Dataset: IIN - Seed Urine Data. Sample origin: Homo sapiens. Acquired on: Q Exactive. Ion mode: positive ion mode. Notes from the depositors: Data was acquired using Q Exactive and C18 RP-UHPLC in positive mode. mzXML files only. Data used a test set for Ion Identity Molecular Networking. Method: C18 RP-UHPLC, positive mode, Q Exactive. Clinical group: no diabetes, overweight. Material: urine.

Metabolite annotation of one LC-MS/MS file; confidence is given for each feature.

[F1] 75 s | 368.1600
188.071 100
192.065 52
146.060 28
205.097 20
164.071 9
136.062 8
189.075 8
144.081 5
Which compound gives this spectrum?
C20H22N3O4+; most likely C20H21N3O4 as [M+H]+. No structure assigned. (p = 0.91).
Candidates for C20H21N3O4 [M+H]+, with the chance of each: YW dipeptide, NC(Cc1ccc(O)cc1)C(=O)NC(Cc1c[nH]c2ccccc12)C(=O)O 0.44; Tryptophyltyrosine, NC(Cc1c[nH]c2ccccc12)C(=O)NC(Cc1ccc(O)cc1)C(=O)O 0.04; NC(Cc1ccc(O)cc1)C(=O)OC(=O)C(N)Cc1c[nH]c2ccccc12 0.03; none of these 0.49
Peak formulas, by exact mass: 144.081: C10H10N+; 146.060: C9H8NO+; 164.071: C9H10NO2+; 188.071: C11H10NO2+; 192.065: C10H10NO3+; 205.097: C11H13N2O2+

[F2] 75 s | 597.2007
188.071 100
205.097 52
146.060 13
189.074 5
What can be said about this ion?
No confident match or formula.

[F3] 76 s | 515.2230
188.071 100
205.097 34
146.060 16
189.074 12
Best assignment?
Not annotated.

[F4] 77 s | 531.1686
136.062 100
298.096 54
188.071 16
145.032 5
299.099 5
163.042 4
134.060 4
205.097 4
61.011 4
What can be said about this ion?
Unassigned.

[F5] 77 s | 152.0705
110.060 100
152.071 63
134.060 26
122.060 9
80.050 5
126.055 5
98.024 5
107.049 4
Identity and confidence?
The ion is C8H10NO2+. (p = 1.00).
Peak formulas, by exact mass: 80.050: C5H6N+ (loss of C3H4O2); 98.024: C4H4NO2+ (loss of C4H6); 107.049: C7H7O+ (loss of CH3NO); 110.060: C6H8NO+ (loss of C2H2O); 122.060: C7H8NO+ (loss of CH2O); 126.055: C6H8NO2+ (loss of C2H2); 134.060: C8H8NO+ (loss of H2O); 152.071: C8H10NO2+ precursor

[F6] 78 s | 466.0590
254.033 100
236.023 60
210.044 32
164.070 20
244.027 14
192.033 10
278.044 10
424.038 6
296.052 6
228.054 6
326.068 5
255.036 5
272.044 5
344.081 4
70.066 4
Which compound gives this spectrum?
Not annotated.

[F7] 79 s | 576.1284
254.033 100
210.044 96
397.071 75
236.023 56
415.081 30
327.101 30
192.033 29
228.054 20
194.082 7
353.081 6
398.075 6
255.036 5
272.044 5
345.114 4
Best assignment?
Unassigned.

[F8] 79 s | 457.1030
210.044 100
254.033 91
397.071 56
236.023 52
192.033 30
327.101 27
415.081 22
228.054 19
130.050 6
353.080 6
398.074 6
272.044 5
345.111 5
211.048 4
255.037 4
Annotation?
Unknown.

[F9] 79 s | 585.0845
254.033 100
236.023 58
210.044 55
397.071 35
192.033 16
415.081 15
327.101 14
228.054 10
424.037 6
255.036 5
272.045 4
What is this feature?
No annotation.

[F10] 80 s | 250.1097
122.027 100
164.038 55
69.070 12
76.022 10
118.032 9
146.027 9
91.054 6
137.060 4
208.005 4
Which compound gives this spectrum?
C10H20NO4S+; most likely C10H19NO4S as [M+H]+. No structure assigned. (p = 0.94).
Candidates for C10H19NO4S [M+H]+, with the chance of each: N-acetylfelinine*, CC(=O)NC(CSC(C)(C)CCO)C(=O)O 0.17; CC(=O)NC(CSCCC(C)(C)O)C(=O)O 0.04; none of these 0.79
Peak formulas, by exact mass: 69.070: C5H9+; 76.022: C2H6NS+; 91.054: C7H7+; 118.032: C4H8NOS+; 122.027: C3H8NO2S+; 137.060: C8H9O2+; 146.027: C5H8NO2S+; 164.038: C5H10NO3S+ (loss of C5H10O)

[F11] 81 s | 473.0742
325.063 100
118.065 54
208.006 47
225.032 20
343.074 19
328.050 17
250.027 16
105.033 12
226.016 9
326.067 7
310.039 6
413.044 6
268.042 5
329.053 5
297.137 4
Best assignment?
No confident match or formula.

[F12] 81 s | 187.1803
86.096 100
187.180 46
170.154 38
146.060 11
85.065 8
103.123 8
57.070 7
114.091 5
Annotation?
C10H23N2O+; most likely C10H22N2O as [M+H]+. No structure assigned. (p = 0.99).
Candidates for C10H22N2O [M+H]+, with the chance of each: C5:0 Cadaverine, CCCCC(=O)NCCCCCN (in silico) 0.08; N-(5-aminopentyl)-3-methylbutanamide, CC(C)CC(=O)NCCCCCN (in silico) 0.04; none of these 0.88
Peak formulas, by exact mass: 57.070: C4H9+; 85.065: C5H9O+; 86.096: C5H12N+; 103.123: C5H15N2+ (loss of C5H8O); 114.091: C6H12NO+ (loss of C4H11N); 170.154: C10H20NO+ (loss of NH3); 187.180: C10H23N2O+ precursor

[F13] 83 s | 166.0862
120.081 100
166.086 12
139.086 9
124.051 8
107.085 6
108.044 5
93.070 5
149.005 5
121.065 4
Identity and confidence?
C9H12NO2+; most likely C9H11NO2 as [M+H]+. No structure assigned. (p = 0.91).
Candidates for C9H11NO2 [M+H]+, with the chance of each: Phenylalanine, NC(Cc1ccccc1)C(=O)O 0.21; none of these 0.79
Peak formulas, by exact mass: 93.070: C7H9+ (loss of C2H3NO2); 107.085: C8H11+ (loss of CHNO2); 108.044: C6H6NO+ (loss of C3H6O); 120.081: C8H10N+ (loss of CH2O2); 121.065: C8H9O+ (loss of CH3NO); 166.086: C9H12NO2+ precursor

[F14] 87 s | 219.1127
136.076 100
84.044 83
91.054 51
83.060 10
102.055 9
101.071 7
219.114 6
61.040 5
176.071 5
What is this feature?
The ion is C12H15N2O2+. (p = 0.99).
Peak formulas, by exact mass: 83.060: C4H7N2+; 84.044: C4H6NO+; 91.054: C7H7+; 101.071: C4H9N2O+; 102.055: C4H8NO2+; 136.076: C8H10NO+ (loss of C4H5NO); 176.071: C10H10NO2+ (loss of C2H5N); 219.114: C12H15N2O2+ precursor

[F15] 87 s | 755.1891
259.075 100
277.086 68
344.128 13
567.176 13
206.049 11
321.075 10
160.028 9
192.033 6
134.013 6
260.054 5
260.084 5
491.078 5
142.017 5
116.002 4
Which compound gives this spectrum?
Unknown.

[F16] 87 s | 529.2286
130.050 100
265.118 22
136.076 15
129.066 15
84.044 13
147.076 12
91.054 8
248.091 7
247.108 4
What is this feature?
The ion is C26H33N4O8+. (p = 1.00).
Candidates for C13H16N2O4 [2M+H]+, with the chance of each: Phenylacetylglutamine, NC(=O)CCC(NC(=O)Cc1ccccc1)C(=O)O 0.30; none of these 0.70
Peak formulas, by exact mass: 84.044: C4H6NO+; 91.054: C7H7+; 129.066: C5H9N2O2+; 130.050: C5H8NO3+; 136.076: C8H10NO+; 147.076: C5H11N2O3+; 247.108: C13H15N2O3+; 248.091: C13H14NO4+; 265.118: C13H17N2O4+

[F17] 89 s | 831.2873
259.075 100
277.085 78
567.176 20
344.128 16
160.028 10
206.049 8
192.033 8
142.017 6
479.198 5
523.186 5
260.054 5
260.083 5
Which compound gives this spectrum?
Unassigned.

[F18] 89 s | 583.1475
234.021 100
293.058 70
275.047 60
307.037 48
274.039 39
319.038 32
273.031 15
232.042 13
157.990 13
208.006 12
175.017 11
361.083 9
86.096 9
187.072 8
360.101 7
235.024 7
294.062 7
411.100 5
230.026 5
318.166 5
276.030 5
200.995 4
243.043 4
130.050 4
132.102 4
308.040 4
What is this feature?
No annotation.

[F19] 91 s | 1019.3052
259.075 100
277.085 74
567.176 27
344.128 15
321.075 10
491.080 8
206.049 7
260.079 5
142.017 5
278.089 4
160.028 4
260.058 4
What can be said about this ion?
No confident match or formula.

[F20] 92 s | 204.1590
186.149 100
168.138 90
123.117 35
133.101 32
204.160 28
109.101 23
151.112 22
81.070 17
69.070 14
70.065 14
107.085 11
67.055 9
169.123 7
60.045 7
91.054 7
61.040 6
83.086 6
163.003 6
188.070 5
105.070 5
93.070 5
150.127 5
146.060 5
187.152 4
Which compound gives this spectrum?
The ion is C10H22NO3+. (p = 1.00).
Peak formulas, by exact mass: 60.045: C2H6NO+; 67.055: C5H7+; 69.070: C5H9+; 70.065: C4H8N+; 81.070: C6H9+; 83.086: C6H11+; 91.054: C7H7+; 93.070: C7H9+; 105.070: C8H9+ (loss of C2H13NO3); 107.085: C8H11+ (loss of C2H11NO3); 109.101: C8H13+ (loss of C2H9NO3); 123.117: C9H15+ (loss of CH7NO3); 133.101: C10H13+ (loss of H9NO3); 150.127: C10H16N+ (loss of 3 H2O); 151.112: C10H15O+ (loss of 2 H2O + NH3); 168.138: C10H18NO+ (loss of 2 H2O); 169.123: C10H17O2+ (loss of H2O + NH3); 186.149: C10H20NO2+ (loss of H2O); 204.160: C10H22NO3+ precursor

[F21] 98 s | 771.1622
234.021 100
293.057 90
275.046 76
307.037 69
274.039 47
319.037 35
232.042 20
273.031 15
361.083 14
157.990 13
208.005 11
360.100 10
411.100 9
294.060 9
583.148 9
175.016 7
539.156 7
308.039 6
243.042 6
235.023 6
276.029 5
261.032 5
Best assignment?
Unknown.

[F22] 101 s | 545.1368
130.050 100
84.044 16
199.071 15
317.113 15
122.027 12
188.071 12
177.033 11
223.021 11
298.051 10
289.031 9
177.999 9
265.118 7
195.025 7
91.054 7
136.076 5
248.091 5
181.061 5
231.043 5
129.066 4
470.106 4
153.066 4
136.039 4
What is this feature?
C21H29N4O9S2+; most likely C21H28N4O9S2 as [M+H]+. No structure assigned. Likely class: Carboxylic acids and derivatives. (p = 0.99).
Candidates for C21H28N4O9S2 [M+H]+, with the chance of each: NC(CSSCC(NC(=O)CCC(NC(=O)Cc1ccccc1)C(=O)O)C(=O)NCC(=O)O)C(=O)O (in silico) 0.20; none of these 0.80
Peak formulas, by exact mass: 84.044: C4H6NO+; 91.054: C7H7+; 122.027: C3H8NO2S+; 129.066: C5H9N2O2+; 130.050: C5H8NO3+; 136.039: C7H6NO2+; 136.076: C8H10NO+; 153.066: C7H9N2O2+; 181.061: C8H9N2O3+; 188.071: C11H10NO2+; 199.071: C8H11N2O4+; 248.091: C13H14NO4+; 265.118: C13H17N2O4+
